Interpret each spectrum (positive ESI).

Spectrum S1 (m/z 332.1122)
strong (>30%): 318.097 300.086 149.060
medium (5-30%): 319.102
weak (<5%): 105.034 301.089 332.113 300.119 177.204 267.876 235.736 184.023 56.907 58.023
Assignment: Ion formula C17H18NO6+; adduct and structure open. Retention 3.1 min.
Peak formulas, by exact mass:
332.113: C17H18NO6+ (precursor)
318.097: C16H16NO6+ (loss of CH2)
300.086: C16H14NO5+ (loss of CH4O)
149.060: C9H9O2+ (loss of C8H9NO4)
105.034: C7H5O+

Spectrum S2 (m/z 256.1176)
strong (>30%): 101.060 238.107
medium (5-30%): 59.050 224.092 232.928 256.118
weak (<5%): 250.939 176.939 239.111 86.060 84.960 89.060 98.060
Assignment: Ion C12H18NO5+, likely [M+H]+ of C12H17NO5; structure open. Retention 3.1 min.
Peak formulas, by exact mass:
256.118: C12H18NO5+ (precursor)
238.107: C12H16NO4+ (loss of H2O)
224.092: C11H14NO4+ (loss of CH4O)
101.060: C5H9O2+ (loss of C7H9NO3)
59.050: C3H7O+ (loss of C9H11NO4)

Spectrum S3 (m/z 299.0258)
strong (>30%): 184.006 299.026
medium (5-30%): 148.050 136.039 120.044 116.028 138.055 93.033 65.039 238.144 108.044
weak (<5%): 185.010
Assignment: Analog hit: sulfamethizole | Cc1nnc(NS(=O)(=O)c2ccc(N)cc2)s1 | [M+H]+ | delta +27.9949 | +CO. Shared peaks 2, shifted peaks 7. So [M+H]+ of C10H10N4O3S2. The link is tentative. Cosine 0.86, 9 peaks. Retention 2.8 min.
Peak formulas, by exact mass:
299.026: C10H11N4O3S2+ (precursor)
184.006: C7H6NO3S+ (loss of C3H5N3S)
148.050: C7H6N3O+ (loss of C3H5NO2S2)
138.055: C7H8NO2+ (loss of C3H3N3OS2)
136.039: C7H6NO2+ (loss of C3H5N3OS2)
120.044: C7H6NO+ (loss of C3H5N3O2S2)
116.028: C3H6N3S+ (loss of C7H5NO3S)
108.044: C6H6NO+ (loss of C4H5N3O2S2)
93.033: C6H5O+
65.039: C5H5+

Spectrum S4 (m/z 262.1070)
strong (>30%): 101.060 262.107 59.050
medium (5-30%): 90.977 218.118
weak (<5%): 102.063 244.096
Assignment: Ion formula C14H16NO4+; adduct and structure open. Likely class: Indoles and derivatives. Retention 3.4 min.
Peak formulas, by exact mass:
262.107: C14H16NO4+ (precursor)
218.118: C13H16NO2+ (loss of CO2)
101.060: C5H9O2+ (loss of C9H7NO2)
59.050: C3H7O+

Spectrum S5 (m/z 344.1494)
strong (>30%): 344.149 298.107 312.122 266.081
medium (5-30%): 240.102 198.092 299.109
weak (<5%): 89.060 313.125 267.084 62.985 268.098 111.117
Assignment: Ion C19H22NO5+, likely [M+H]+ of C19H21NO5; structure open. Retention 3.2 min.
Peak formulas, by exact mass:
344.149: C19H22NO5+ (precursor)
312.122: C18H18NO4+ (loss of CH4O)
298.107: C17H16NO4+ (loss of C2H6O)
266.081: C16H12NO3+ (loss of C3H10O2)
240.102: C15H14NO2+ (loss of C4H8O3)
198.092: C13H12NO+ (loss of C6H10O4)

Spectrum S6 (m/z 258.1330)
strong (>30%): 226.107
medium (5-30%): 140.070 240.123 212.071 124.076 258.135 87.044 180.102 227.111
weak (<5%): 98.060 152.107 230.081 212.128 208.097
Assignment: Ion C12H20NO5+, likely [M+H]+ of C12H19NO5; structure open. Retention 2.8 min.
Peak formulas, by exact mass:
258.135: C12H20NO5+ (precursor)
240.123: C12H18NO4+ (loss of H2O)
226.107: C11H16NO4+ (loss of CH4O)
180.102: C10H14NO2+ (loss of C2H6O3)
152.107: C9H14NO+ (loss of C3H6O4)
140.070: C7H10NO2+ (loss of C5H10O3)
124.076: C7H10NO+ (loss of C5H10O4)
98.060: C5H8NO+ (loss of C7H12O4)
87.044: C4H7O2+ (loss of C8H13NO3)

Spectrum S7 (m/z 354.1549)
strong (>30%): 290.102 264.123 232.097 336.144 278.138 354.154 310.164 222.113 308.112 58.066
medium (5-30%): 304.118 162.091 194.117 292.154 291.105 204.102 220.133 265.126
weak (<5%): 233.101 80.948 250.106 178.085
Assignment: Ion C17H24NO7+, likely [M+H]+ of C17H23NO7; structure open. Retention 3.3 min.
Peak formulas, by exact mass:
354.154: C17H24NO7+ (precursor)
336.144: C17H22NO6+ (loss of H2O)
310.164: C16H24NO5+ (loss of CO2)
308.112: C15H18NO6+ (loss of C2H6O)
304.118: C16H18NO5+ (loss of CH6O2)
292.154: C16H22NO4+ (loss of CH2O3)
290.102: C15H16NO5+ (loss of C2H8O2)
278.138: C15H20NO4+ (loss of C2H4O3)
264.123: C14H18NO4+ (loss of C3H6O3)
232.097: C13H14NO3+ (loss of C4H10O4)
222.113: C12H16NO3+ (loss of C5H8O4)
220.133: C13H18NO2+ (loss of C4H6O5)
204.102: C12H14NO2+ (loss of C5H10O5)
194.117: C11H16NO2+ (loss of C6H8O5)
162.091: C10H12NO+ (loss of C7H12O6)
58.066: C3H8N+

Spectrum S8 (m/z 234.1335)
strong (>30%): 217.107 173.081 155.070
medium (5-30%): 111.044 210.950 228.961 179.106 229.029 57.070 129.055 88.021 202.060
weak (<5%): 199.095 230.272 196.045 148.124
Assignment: Ion formula C10H20NO5+; adduct and structure open. Retention 2.8 min.
Peak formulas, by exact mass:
217.107: C10H17O5+ (loss of NH3)
199.095: C10H15O4+ (loss of H2O + NH3)
173.081: C8H13O4+ (loss of C2H7NO)
155.070: C8H11O3+ (loss of C2H9NO2)
129.055: C6H9O3+ (loss of C4H11NO2)
111.044: C6H7O2+ (loss of C4H13NO3)
57.070: C4H9+ (loss of C6H11NO5)

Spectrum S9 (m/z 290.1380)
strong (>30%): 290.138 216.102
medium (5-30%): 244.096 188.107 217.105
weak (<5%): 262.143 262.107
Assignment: Ion C16H20NO4+, likely [M+H]+ of C16H19NO4; structure open. Retention 2.7 min.
Peak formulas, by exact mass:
290.138: C16H20NO4+ (precursor)
262.143: C15H20NO3+ (loss of CO)
262.107: C14H16NO4+ (loss of C2H4)
244.096: C14H14NO3+ (loss of C2H6O)
216.102: C13H14NO2+ (loss of C3H6O2)
188.107: C12H14NO+ (loss of C4H6O3)

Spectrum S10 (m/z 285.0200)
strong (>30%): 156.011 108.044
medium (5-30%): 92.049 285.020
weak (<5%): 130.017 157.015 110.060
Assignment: Level 2: Sulfachloropyridazine | C10H9ClN4O2S | [M+H]+ | Nc1ccc(S(=O)(=O)Nc2ccc(Cl)nn2)cc1. Belongs to Benzenoids / Benzene and substituted derivatives. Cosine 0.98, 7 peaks. Retention 2.8 min.
Peak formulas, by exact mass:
285.020: C10H10ClN4O2S+ (precursor)
156.011: C6H6NO2S+ (*S(=O)(=O)c1ccc(N)cc1)
130.017: C4H5ClN3+ (*Nc1ccc(Cl)nn1)
110.060: C6H8NO+ (loss of C4H2ClN3OS)
108.044: C6H6NO+ (loss of C4H4ClN3OS)
92.049: C6H6N+ (*c1ccc(N)cc1)

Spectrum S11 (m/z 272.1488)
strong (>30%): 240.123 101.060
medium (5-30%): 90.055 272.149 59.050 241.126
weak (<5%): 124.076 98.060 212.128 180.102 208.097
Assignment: Ion C13H22NO5+, likely [M+H]+ of C13H21NO5; structure open. Retention 3.4 min.
Peak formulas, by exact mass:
272.149: C13H22NO5+ (precursor)
240.123: C12H18NO4+ (loss of CH4O)
124.076: C7H10NO+ (loss of C6H12O4)
101.060: C5H9O2+ (loss of C8H13NO3)
90.055: C3H8NO2+ (loss of C10H14O3)
59.050: C3H7O+
Candidates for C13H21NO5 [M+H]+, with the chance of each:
C=CC(=O)N(CCCC(=O)OC)CCCC(=O)OC, p=0.10
something else, p=0.90

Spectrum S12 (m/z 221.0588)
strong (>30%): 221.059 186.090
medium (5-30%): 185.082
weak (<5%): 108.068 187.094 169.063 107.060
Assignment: Ion C10H10ClN4+, likely [M+H]+ of C10H9ClN4; structure open. Retention 2.8 min.
Peak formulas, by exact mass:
221.059: C10H10ClN4+ (precursor)
186.090: C10H10N4+•
185.082: C10H9N4+ (loss of HCl)
Candidates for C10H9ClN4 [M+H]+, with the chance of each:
4-N-(6-chloropyridazin-3-yl)benzene-1,4-diamine, Nc1ccc(Nc2ccc(Cl)nn2)cc1, p=0.15
4-N-(5-chloropyrimidin-2-yl)benzene-1,4-diamine, Nc1ccc(Nc2ncc(Cl)cn2)cc1, p=0.04
Nc1ccc(Nc2nccc(Cl)n2)cc1 (in silico), p=0.03
something else, p=0.78

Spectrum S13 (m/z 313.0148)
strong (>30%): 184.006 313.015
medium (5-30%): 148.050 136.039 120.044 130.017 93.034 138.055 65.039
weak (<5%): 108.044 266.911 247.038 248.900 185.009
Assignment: Ion C11H10ClN4O3S+, likely [M+H]+ of C11H9ClN4O3S; structure open. Likely class: Benzene and substituted derivatives. Retention 2.9 min.
Peak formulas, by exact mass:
313.015: C11H10ClN4O3S+ (precursor)
247.038: C11H8ClN4O+ (loss of H2O2S)
184.006: C7H6NO3S+ (loss of C4H4ClN3)
148.050: C7H6N3O+ (loss of C4H4ClNO2S)
138.055: C7H8NO2+ (loss of C4H2ClN3OS)
136.039: C7H6NO2+ (loss of C4H4ClN3OS)
130.017: C4H5ClN3+ (loss of C7H5NO3S)
120.044: C7H6NO+ (loss of C4H4ClN3O2S)
108.044: C6H6NO+
93.034: C6H5O+
65.039: C5H5+
Candidates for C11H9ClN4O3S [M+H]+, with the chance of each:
N-[4-[(6-chloropyridazin-3-yl)sulfamoyl]phenyl]formamide, O=CNc1ccc(S(=O)(=O)Nc2ccc(Cl)nn2)cc1 (in silico), p=0.23
something else, p=0.77

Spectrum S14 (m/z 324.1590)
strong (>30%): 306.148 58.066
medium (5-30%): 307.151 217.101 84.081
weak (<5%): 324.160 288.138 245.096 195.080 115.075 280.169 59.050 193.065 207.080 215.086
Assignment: Ion C20H22NO3+, likely [M+H]+ of C20H21NO3; structure open. Retention 3.4 min.
Peak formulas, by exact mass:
324.160: C20H22NO3+ (precursor)
306.148: C20H20NO2+ (loss of H2O)
217.101: C17H13+ (loss of C3H9NO3)
84.081: C5H10N+
58.066: C3H8N+

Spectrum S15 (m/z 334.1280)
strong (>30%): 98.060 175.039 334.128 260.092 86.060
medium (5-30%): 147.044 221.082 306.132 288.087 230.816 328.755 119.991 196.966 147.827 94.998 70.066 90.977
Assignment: Ion formula C17H20NO6+; adduct and structure open. Retention 3.3 min.
Peak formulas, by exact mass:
334.128: C17H20NO6+ (precursor)
306.132: C16H20NO5+ (loss of CO)
288.087: C15H14NO5+ (loss of C2H6O)
260.092: C14H14NO4+ (loss of C3H6O2)
221.082: C12H13O4+ (loss of C5H7NO2)
175.039: C10H7O3+ (loss of C7H13NO3)
147.044: C9H7O2+ (loss of C8H13NO4)
98.060: C5H8NO+
94.998: CH3O5+
86.060: C4H8NO+
70.066: C4H8N+

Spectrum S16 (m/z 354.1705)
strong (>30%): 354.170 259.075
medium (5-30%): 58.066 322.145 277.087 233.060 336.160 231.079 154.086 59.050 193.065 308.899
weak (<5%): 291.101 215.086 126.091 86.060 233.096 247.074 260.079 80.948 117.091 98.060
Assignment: Precursor ion composition C21H24NO4+; no structure assigned. Retention 3.5 min.
Peak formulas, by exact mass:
354.170: C21H24NO4+ (precursor)
336.160: C21H22NO3+ (loss of H2O)
322.145: C20H20NO3+ (loss of CH4O)
291.101: C19H15O3+ (loss of C2H9NO)
277.087: C18H13O3+ (loss of C3H11NO)
259.075: C18H11O2+ (loss of C3H13NO2)
233.096: C17H13O+ (loss of C4H11NO3)
193.065: C14H9O+ (loss of C7H15NO3)
154.086: C8H12NO2+
126.091: C7H12NO+
117.091: C6H13O2+
98.060: C5H8NO+
86.060: C4H8NO+
59.050: C3H7O+
58.066: C3H8N+

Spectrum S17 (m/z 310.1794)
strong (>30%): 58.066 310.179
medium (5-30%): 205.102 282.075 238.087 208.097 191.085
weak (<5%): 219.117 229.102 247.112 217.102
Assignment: Ion formula C20H24NO2+; adduct and structure open. Retention 3.2 min.
Peak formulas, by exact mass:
310.179: C20H24NO2+ (precursor)
238.087: C15H12NO2+ (loss of C5H12)
219.117: C17H15+ (loss of C3H9NO2)
205.102: C16H13+ (loss of C4H11NO2)
191.085: C15H11+ (loss of C5H13NO2)
58.066: C3H8N+

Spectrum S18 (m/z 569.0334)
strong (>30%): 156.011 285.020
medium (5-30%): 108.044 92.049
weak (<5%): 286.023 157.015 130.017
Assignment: Ion formula C20H19Cl2N8O4S2+; adduct and structure open. Likely class: Benzene and substituted derivatives. Retention 2.9 min.
Peak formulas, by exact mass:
108.044: C6H6NO+
92.049: C6H6N+

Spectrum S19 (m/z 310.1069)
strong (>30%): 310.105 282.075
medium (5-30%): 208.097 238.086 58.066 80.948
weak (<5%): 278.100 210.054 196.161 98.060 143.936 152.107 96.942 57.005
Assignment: Tentative composition C18H16NO4+. Retention 3.2 min.
Peak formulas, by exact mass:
310.105: C18H16NO4+ (precursor)
282.075: C16H12NO4+ (loss of C2H4)
238.086: C15H12NO2+ (loss of C3H4O2)
210.054: C13H8NO2+ (loss of C5H8O2)
98.060: C5H8NO+
58.066: C3H8N+

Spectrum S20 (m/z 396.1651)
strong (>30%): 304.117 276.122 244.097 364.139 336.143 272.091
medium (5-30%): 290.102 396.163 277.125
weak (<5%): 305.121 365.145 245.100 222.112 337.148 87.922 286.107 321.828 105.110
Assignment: Ion C19H26NO8+, likely [M+H]+ of C19H25NO8; structure open. Retention 3.0 min.
Peak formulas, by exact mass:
396.163: C19H26NO8+ (precursor)
364.139: C18H22NO7+ (loss of CH4O)
336.143: C17H22NO6+ (loss of C2H4O2)
304.117: C16H18NO5+ (loss of C3H8O3)
290.102: C15H16NO5+ (loss of C4H10O3)
276.122: C15H18NO4+ (loss of C4H8O4)
244.097: C14H14NO3+ (loss of C5H12O5)

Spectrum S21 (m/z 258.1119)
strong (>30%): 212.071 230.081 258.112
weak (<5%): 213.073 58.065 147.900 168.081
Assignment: Ion C15H16NO3+, likely [M+H]+ of C15H15NO3; structure open. Retention 2.7 min.
Peak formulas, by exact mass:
258.112: C15H16NO3+ (precursor)
230.081: C13H12NO3+ (loss of C2H4)
212.071: C13H10NO2+ (loss of C2H6O)

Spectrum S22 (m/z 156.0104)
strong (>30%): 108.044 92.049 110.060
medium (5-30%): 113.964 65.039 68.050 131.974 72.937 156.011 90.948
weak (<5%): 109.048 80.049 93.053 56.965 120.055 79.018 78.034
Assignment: Best structure, with high confidence: Sulfanilic acid, Nc1ccc(S(=O)(=O)O)cc1 (C6H7NO3S, [M+H-H2O]+). Likely class: Benzene and substituted derivatives. Retention 2.8 min.
Peak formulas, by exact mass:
156.011: C6H6NO2S+ (precursor)
113.964: C3NO2S+ (loss of C3H6)
108.044: C6H6NO+ (loss of OS)
92.049: C6H6N+ (*c1ccc(N)cc1)
68.050: C4H6N+ (loss of C2O2S)
65.039: C5H5+ (loss of CHNO2S)
Candidates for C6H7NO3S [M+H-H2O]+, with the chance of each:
Sulfanilic acid, Nc1ccc(S(=O)(=O)O)cc1, p=0.96
something else, p=0.04

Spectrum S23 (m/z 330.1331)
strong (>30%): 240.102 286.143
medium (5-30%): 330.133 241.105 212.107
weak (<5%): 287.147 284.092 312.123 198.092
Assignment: Ion C18H20NO5+, likely [M+H]+ of C18H19NO5; structure open. Retention 2.7 min.
Peak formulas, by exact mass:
330.133: C18H20NO5+ (precursor)
286.143: C17H20NO3+ (loss of CO2)
284.092: C16H14NO4+ (loss of C2H6O)
240.102: C15H14NO2+ (loss of C3H6O3)
212.107: C14H14NO+ (loss of C4H6O4)

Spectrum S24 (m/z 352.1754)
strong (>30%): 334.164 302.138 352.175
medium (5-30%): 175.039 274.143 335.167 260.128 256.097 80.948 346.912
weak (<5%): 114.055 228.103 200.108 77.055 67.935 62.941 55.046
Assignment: Ion C18H26NO6+, likely [M+H]+ of C18H25NO6; structure open. Retention 2.7 min.
Peak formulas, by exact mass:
352.175: C18H26NO6+ (precursor)
334.164: C18H24NO5+ (loss of H2O)
302.138: C17H20NO4+ (loss of CH6O2)
274.143: C16H20NO3+ (loss of C2H6O3)
260.128: C15H18NO3+ (loss of C3H8O3)
256.097: C15H14NO3+ (loss of C3H12O3)
175.039: C10H7O3+ (loss of C8H19NO3)
114.055: C5H8NO2+

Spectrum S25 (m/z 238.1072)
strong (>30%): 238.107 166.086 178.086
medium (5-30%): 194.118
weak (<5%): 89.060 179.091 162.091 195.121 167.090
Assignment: Ion formula C12H16NO4+; adduct and structure open. Retention 3.2 min.
Peak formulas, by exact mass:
238.107: C12H16NO4+ (precursor)
194.118: C11H16NO2+ (loss of CO2)
178.086: C10H12NO2+ (loss of C2H4O2)
166.086: C9H12NO2+ (loss of C3H4O2)
89.060: C4H9O2+ (loss of C8H7NO2)

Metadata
Instrument: Q Exactive
Study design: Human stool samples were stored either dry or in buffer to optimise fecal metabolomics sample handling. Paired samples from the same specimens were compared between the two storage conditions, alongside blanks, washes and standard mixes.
Method: C18 RP UHPLC positive, Q Exactive
Material: standard mix
Run type: standard
Data set: Neurogerm Core buffer-stored samples.
MassIVE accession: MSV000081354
